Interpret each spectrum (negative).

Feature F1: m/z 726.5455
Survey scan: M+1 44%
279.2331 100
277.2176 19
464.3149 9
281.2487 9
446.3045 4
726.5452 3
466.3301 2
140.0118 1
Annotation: Likely formula C41H78NO7P ([M-H]-, ion C41H77NO7P-). (p = 0.94). Eluted at 11.9 min. Collision energy 30.

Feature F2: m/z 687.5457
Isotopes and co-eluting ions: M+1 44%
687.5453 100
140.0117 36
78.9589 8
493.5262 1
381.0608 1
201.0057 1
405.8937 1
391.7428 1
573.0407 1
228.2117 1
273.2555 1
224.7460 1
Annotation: Fragments: 140.0117 C2H7NO4P-, 78.9589 O3P-. Likely formula C38H77N2O6P ([M-H]-, ion C38H76N2O6P-). Class: Organic phosphoric acids and derivatives. (p = 0.93). Eluted at 11.9 min. Collision energy 30.

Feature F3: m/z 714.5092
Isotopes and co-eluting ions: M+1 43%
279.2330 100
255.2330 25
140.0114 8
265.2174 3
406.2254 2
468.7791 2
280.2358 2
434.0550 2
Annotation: Fragments are those of a phosphatidylethanolamine. Mass fits PE 16:0_18:2, C39H74NO8P, as [M-H]-. Eluted at 11.9 min. Collision energy 30.

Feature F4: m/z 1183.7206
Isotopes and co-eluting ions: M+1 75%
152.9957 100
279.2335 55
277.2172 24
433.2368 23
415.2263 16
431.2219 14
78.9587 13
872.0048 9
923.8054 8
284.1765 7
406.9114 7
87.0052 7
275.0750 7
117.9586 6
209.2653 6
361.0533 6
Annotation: No confident match or formula. Eluted at 11.9 min. Collision energy 30.

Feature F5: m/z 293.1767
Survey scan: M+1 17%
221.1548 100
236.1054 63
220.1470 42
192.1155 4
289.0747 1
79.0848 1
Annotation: Formula only (level 4): C15H22O2, [M+CH3COO]-. Eluted at 11.9 min. Collision energy 30.

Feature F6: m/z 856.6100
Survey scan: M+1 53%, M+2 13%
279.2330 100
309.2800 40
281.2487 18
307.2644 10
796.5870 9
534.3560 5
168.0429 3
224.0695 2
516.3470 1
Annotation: Fragments: 796.5870 C45H83NO8P-, 534.3560 C27H53NO7P-, 309.2800 C20H37O2-, 307.2644 C20H35O2-, 281.2487 C18H33O2-, 279.2330 C18H31O2-. Fragments are those of a phosphatidylcholine. Mass fits PC 18:2_20:1, C46H86NO8P, as [M+HCOO]-. Eluted at 11.9 min. Collision energy 30.

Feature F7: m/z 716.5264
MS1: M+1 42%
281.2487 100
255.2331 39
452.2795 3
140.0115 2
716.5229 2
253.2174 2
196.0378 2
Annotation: PE 16:0_18:1, C39H76NO8P, [M-H]-; phosphatidylethanolamine by its class-specific fragments. Eluted at 11.9 min. Collision energy 30.

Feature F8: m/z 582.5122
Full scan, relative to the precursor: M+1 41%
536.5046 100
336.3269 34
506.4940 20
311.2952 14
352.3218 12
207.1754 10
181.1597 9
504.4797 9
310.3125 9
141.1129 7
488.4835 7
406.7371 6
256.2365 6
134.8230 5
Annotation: Composition C35H68NO5-; not identified further. (p = 0.99). Eluted at 12.0 min. Collision energy 30.

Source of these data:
Species: Helicoverpa armigera
Instrument: Thermo Fusion Tribrid Orbitrap
Preparation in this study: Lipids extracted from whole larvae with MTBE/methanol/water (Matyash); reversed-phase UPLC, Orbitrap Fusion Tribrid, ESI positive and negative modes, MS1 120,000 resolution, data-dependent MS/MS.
Method: negative mode
Material: whole larvae
Time: mid response (12-24 h)
Medium: artificial diet
Treatment: artificial diet (control)
Project: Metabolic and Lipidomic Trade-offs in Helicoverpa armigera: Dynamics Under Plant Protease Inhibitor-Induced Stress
